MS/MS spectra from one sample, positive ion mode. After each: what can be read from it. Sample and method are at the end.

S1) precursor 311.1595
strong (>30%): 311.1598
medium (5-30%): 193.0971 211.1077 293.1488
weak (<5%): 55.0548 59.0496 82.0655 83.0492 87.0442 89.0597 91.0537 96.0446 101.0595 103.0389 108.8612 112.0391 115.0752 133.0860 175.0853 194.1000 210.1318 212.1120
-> Tentative composition C15H23N2O5+. It comes off at 2.3 min.
Fragment ions: m/z 55.0548 C4H7+; m/z 59.0496 C3H7O+; m/z 82.0655 C5H8N+; m/z 83.0492 C5H7O+; m/z 87.0442 C4H7O2+; m/z 89.0597 C4H9O2+; m/z 91.0537 C7H7+; m/z 96.0446 C5H6NO+; m/z 101.0595 C5H9O2+; m/z 103.0389 C4H7O3+; m/z 112.0391 C5H6NO2+; m/z 115.0752 C6H11O2+; m/z 193.0971 C10H13N2O2+; m/z 211.1077 C10H15N2O3+; m/z 293.1488 C15H21N2O4+ loss of H2O; m/z 311.1598 C15H23N2O5+ (precursor)
Candidates for C15H22N2O5 [M+H]+, with the chance of each: 5-[[3-(4-carboxybutoxy)-2-pyridinyl]amino]pentanoic acid, O=C(O)CCCCNc1ncccc1OCCCCC(=O)O 0.31; O=C(O)CCCCN(CCCCC(=O)O)c1ncccc1O (in silico) 0.03; not listed 0.66

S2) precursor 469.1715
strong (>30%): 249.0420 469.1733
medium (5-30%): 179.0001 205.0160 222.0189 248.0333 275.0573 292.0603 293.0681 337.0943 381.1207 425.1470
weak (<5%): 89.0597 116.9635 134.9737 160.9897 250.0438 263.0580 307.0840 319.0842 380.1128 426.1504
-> Unassigned. It comes off at 2.6 min.

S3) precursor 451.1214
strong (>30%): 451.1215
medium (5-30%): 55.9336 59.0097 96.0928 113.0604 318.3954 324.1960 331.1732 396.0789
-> No annotation. It comes off at 1.6 min.

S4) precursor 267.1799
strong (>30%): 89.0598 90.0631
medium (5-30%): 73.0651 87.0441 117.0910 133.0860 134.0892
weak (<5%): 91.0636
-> Ion C12H27O6+, likely [M+H]+ of C12H26O6; structure open. It comes off at 2.6 min.
Fragment ions: m/z 73.0651 C4H9O+; m/z 87.0441 C4H7O2+; m/z 89.0598 C4H9O2+; m/z 117.0910 C6H13O2+
Candidates for C12H26O6 [M+H]+, with the chance of each: 3,6,9,12,15-Pentaoxaheptadecan-1-ol, CCOCCOCCOCCOCCOCCO 0.45; not listed 0.55

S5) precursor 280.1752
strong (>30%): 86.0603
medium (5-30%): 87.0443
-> Composition C12H26NO6+; not identified further. It comes off at 1.3 min.
Fragment ions: m/z 86.0603 C4H8NO+; m/z 87.0443 C4H7O2+

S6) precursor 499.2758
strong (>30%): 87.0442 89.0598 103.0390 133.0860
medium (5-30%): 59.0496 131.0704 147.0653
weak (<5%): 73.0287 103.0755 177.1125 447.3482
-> Ion C22H43O12+, likely [M+H]+ of C22H42O12; structure open. It comes off at 2.8 min.
Fragment ions: m/z 59.0496 C3H7O+; m/z 73.0287 C3H5O2+; m/z 87.0442 C4H7O2+; m/z 89.0598 C4H9O2+; m/z 103.0390 C4H7O3+; m/z 103.0755 C5H11O2+; m/z 131.0704 C6H11O3+; m/z 147.0653 C6H11O4+
Candidates for C22H42O12 [M+H]+, with the chance of each: O=C1COCCOCCOCCOCCOCCOCCOCCOCCOCCOCCO1 (in silico) 0.15; CC(C)(C)OC(=O)COCCOCCOCCOCCOCCOCCOCCOCC(=O)O 0.07; not listed 0.78

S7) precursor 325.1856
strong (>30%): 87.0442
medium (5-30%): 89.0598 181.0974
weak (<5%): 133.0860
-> Ion C14H29O8+, likely [M+H]+ of C14H28O8; structure open. It comes off at 2.7 min.
Fragment ions: m/z 87.0442 C4H7O2+; m/z 89.0598 C4H9O2+
Candidates for C14H28O8 [M+H]+, with the chance of each: formylmethyl hexaethylene glycol, O=CCOCCOCCOCCOCCOCCOCCO 0.18; CCOC(=O)COCCOCCOCCOCCOCCO 0.04; not listed 0.78

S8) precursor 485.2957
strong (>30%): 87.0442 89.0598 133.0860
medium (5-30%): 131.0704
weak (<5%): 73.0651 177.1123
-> Composition C22H45O11+; not identified further. It comes off at 2.9 min.
Fragment ions: m/z 73.0651 C4H9O+; m/z 87.0442 C4H7O2+; m/z 89.0598 C4H9O2+; m/z 131.0704 C6H11O3+

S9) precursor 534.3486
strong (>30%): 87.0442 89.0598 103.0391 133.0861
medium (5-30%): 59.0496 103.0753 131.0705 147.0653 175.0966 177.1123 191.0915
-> Ion C23H52NO12+, likely [M+NH4]+ of C23H48O12; structure open. Likely class: Organooxygen compounds. It comes off at 2.8 min.
Fragment ions: m/z 59.0496 C3H7O+; m/z 87.0442 C4H7O2+; m/z 89.0598 C4H9O2+; m/z 103.0391 C4H7O3+; m/z 103.0753 C5H11O2+; m/z 131.0705 C6H11O3+; m/z 147.0653 C6H11O4+; m/z 175.0966 C8H15O4+; m/z 191.0915 C8H15O5+
Candidates for C23H48O12 [M+NH4]+, with the chance of each: COCCOCCOCCOCCOCCOCCOCCOCCOCCOCCOCCO 0.43; CC(O)COCCOCCOCCOCCOCCOCCOCCOCCOCCOCCO 0.04; not listed 0.53

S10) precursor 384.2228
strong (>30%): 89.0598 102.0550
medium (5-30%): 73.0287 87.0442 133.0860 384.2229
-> Ion C16H34NO9+, likely [M+H]+ of C16H33NO9; structure open. It comes off at 2.4 min.
Fragment ions: m/z 73.0287 C3H5O2+; m/z 87.0442 C4H7O2+; m/z 89.0598 C4H9O2+; m/z 102.0550 C4H8NO2+; m/z 384.2229 C16H34NO9+ (precursor)
Candidates for C16H33NO9 [M+H]+, with the chance of each: CNC(=O)OCCOCCOCCOCCOCCOCCOCCO 0.24; NC(=O)COCCOCCOCCOCCOCCOCCOCCO (in silico) 0.12; not listed 0.64

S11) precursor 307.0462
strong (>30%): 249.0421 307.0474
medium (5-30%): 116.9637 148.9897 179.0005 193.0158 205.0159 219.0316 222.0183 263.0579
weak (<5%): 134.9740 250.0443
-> Unknown. It comes off at 0.9 min.

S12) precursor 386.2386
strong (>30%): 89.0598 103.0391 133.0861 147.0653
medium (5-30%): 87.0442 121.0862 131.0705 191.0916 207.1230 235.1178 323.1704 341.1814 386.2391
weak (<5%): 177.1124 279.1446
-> Ion C16H36NO9+, likely [M+NH4]+ of C16H32O9; structure open. It comes off at 2.2 min.
Fragment ions: m/z 87.0442 C4H7O2+; m/z 89.0598 C4H9O2+; m/z 103.0391 C4H7O3+; m/z 121.0862 C5H13O3+; m/z 131.0705 C6H11O3+; m/z 147.0653 C6H11O4+; m/z 191.0916 C8H15O5+; m/z 207.1230 C9H19O5+; m/z 323.1704 C14H27O8+ loss of C2H9NO; m/z 341.1814 C14H29O9+ loss of C2H7N; m/z 386.2391 C16H36NO9+ (precursor)
Candidates for C16H32O9 [M+NH4]+, with the chance of each: CCOC(=O)COCCOCCOCCOCCOCCOCCO 0.14; not listed 0.86

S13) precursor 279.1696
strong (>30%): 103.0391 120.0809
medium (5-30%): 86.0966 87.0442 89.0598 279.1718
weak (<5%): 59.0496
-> Tentative composition C15H23N2O3+. Likely class: Carboxylic acids and derivatives. It comes off at 2.5 min.
Fragment ions: m/z 59.0496 C3H7O+; m/z 86.0966 C5H12N+; m/z 87.0442 C4H7O2+; m/z 103.0391 C4H7O3+; m/z 120.0809 C8H10N+; m/z 279.1718 C15H23N2O3+ (precursor)

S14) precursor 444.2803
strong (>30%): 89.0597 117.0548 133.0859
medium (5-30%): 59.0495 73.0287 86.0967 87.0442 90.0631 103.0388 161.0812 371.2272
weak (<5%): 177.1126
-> Ion C19H42NO10+, likely [M+NH4]+ of C19H38O10; structure open. Likely class: Carboxylic acids and derivatives. It comes off at 2.8 min.
Fragment ions: m/z 59.0495 C3H7O+; m/z 73.0287 C3H5O2+; m/z 87.0442 C4H7O2+; m/z 89.0597 C4H9O2+; m/z 103.0388 C4H7O3+; m/z 117.0548 C5H9O3+; m/z 161.0812 C7H13O4+; m/z 371.2272 C16H35O9+ loss of C3H7NO
Candidates for C19H38O10 [M+NH4]+, with the chance of each: CCOC(=O)CCOCCOCCOCCOCCOCCOCCOCCO 0.30; CCOCCOCCOCCOCCOCCOCCOCCOCC(=O)OC 0.22; not listed 0.48

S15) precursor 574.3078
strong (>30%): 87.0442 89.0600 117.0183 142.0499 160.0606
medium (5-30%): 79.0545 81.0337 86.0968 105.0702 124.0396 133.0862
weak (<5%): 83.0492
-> Composition C24H48NO14+; not identified further. It comes off at 2.7 min.
Fragment ions: m/z 79.0545 C6H7+; m/z 81.0337 C5H5O+; m/z 83.0492 C5H7O+; m/z 86.0968 C5H12N+; m/z 87.0442 C4H7O2+; m/z 89.0600 C4H9O2+; m/z 105.0702 C8H9+; m/z 117.0183 C4H5O4+; m/z 124.0396 C6H6NO2+; m/z 142.0499 C6H8NO3+; m/z 160.0606 C6H10NO4+

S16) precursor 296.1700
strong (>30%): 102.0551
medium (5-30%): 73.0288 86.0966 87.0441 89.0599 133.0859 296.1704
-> Composition C12H26NO7+; not identified further. Likely class: Carboxylic acids and derivatives. It comes off at 1.3 min.
Fragment ions: m/z 73.0288 C3H5O2+; m/z 86.0966 C5H12N+; m/z 87.0441 C4H7O2+; m/z 89.0599 C4H9O2+; m/z 102.0551 C4H8NO2+; m/z 296.1704 C12H26NO7+ (precursor)

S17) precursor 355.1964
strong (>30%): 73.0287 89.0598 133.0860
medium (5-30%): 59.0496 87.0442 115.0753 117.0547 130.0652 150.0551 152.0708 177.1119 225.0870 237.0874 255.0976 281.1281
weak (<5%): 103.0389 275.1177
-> Ion C15H31O9+, likely [M+H]+ of C15H30O9; structure open. It comes off at 2.7 min.
Fragment ions: m/z 59.0496 C3H7O+; m/z 73.0287 C3H5O2+; m/z 87.0442 C4H7O2+; m/z 89.0598 C4H9O2+; m/z 103.0389 C4H7O3+; m/z 115.0753 C6H11O2+; m/z 117.0547 C5H9O3+
Candidates for C15H30O9 [M+H]+, with the chance of each: O=COCCOCCOCCOCCOCCOCCOCCO (in silico) 0.22; not listed 0.78

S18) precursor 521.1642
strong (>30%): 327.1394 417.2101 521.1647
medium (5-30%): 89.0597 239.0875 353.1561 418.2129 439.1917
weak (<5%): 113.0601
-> Unknown. It comes off at 2.1 min.

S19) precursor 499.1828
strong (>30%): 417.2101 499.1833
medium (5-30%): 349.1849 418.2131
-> Unknown. It comes off at 2.1 min.

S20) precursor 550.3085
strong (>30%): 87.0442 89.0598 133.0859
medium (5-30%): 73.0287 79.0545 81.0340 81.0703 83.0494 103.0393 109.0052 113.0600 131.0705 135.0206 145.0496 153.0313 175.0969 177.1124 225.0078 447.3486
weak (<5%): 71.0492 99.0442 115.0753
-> Ion C22H48NO14+, likely [M+NH4]+ of C22H44O14; structure open. It comes off at 2.7 min.
Fragment ions: m/z 71.0492 C4H7O+; m/z 73.0287 C3H5O2+; m/z 79.0545 C6H7+; m/z 81.0340 C5H5O+; m/z 81.0703 C6H9+; m/z 83.0494 C5H7O+; m/z 87.0442 C4H7O2+; m/z 89.0598 C4H9O2+; m/z 99.0442 C5H7O2+; m/z 103.0393 C4H7O3+; m/z 113.0600 C6H9O2+; m/z 115.0753 C6H11O2+; m/z 131.0705 C6H11O3+; m/z 145.0496 C6H9O4+; m/z 175.0969 C8H15O4+

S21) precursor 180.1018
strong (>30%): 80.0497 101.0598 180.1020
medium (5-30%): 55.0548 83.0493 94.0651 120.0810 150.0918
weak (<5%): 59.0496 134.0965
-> Composition C10H14NO2+; not identified further. It comes off at 2.4 min.
Fragment ions: m/z 55.0548 C4H7+; m/z 59.0496 C3H7O+; m/z 80.0497 C5H6N+; m/z 83.0493 C5H7O+ loss of C5H7NO; m/z 94.0651 C6H8N+ loss of C4H6O2; m/z 101.0598 C5H9O2+ loss of C5H5N; m/z 120.0810 C8H10N+ loss of C2H4O2; m/z 134.0965 C9H12N+ loss of CH2O2; m/z 150.0918 C9H12NO+ loss of CH2O; m/z 180.1020 C10H14NO2+ (precursor)
Candidates for C10H14NO2 [M]+, with the chance of each: carboxybutylpyridinium, O=C(O)CCCC[n+]1ccccc1 0.29; not listed 0.71

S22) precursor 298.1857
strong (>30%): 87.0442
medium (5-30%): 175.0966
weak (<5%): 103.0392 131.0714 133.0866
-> Ion C12H28NO7+, likely [M+NH4]+ of C12H24O7; structure open. It comes off at 1.2 min.
Fragment ions: m/z 87.0442 C4H7O2+; m/z 103.0392 C4H7O3+
Candidates for C12H24O7 [M+NH4]+, with the chance of each: O=CCOCCOCCOCCOCCOCCO 0.10; 1,4,7,10,13,16-hexaoxacyclooctadecan-2-ol, OC1COCCOCCOCCOCCOCCO1 0.06; not listed 0.84

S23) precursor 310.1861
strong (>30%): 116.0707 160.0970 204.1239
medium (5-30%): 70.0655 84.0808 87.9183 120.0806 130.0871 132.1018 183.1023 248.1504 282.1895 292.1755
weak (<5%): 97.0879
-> Ion C13H28NO7+, likely [M+H]+ of C13H27NO7; structure open. It comes off at 1.2 min.
Fragment ions: m/z 70.0655 C4H8N+; m/z 84.0808 C5H10N+; m/z 116.0707 C5H10NO2+; m/z 120.0806 C8H10N+; m/z 130.0871 C6H12NO2+; m/z 132.1018 C6H14NO2+; m/z 160.0970 C7H14NO3+; m/z 183.1023 C10H15O3+; m/z 204.1239 C9H18NO4+; m/z 248.1504 C11H22NO5+ loss of C2H6O2; m/z 292.1755 C13H26NO6+ loss of H2O
Candidates for C13H27NO7 [M+H]+, with the chance of each: O=CN(CCOCCOCCO)CCOCCOCCO (in silico) 0.16; CNC(=O)COCCOCCOCCOCCOCCO 0.05; not listed 0.79

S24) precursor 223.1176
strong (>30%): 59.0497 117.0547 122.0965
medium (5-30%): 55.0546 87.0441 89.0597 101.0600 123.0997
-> Ion C9H19O6+, likely [M+H]+ of C9H18O6; structure open. It comes off at 1.2 min.
Fragment ions: m/z 55.0546 C4H7+; m/z 59.0497 C3H7O+; m/z 87.0441 C4H7O2+; m/z 89.0597 C4H9O2+; m/z 101.0600 C5H9O2+; m/z 117.0547 C5H9O3+

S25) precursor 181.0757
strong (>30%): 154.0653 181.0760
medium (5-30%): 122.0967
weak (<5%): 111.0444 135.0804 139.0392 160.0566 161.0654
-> Composition C12H9N2+; not identified further. It comes off at 2.5 min.
Fragment ions: m/z 154.0653 C11H8N+ loss of HCN; m/z 181.0760 C12H9N2+ (precursor)
Candidates for C12H8N2 [M+H]+, with the chance of each: Phenazine, c1ccc2nc3ccccc3nc2c1 0.38; 1,10-Phenanthroline, c1cnc2c(c1)ccc1cccnc12 0.13; not listed 0.49

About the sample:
Sample origin: Homo sapiens
Acquired on: Q Exactive
Method: C18 RP-UHPLC Q Exactive positive
Material: feces
Swab type: S1
Extract: 50% methanol
Study: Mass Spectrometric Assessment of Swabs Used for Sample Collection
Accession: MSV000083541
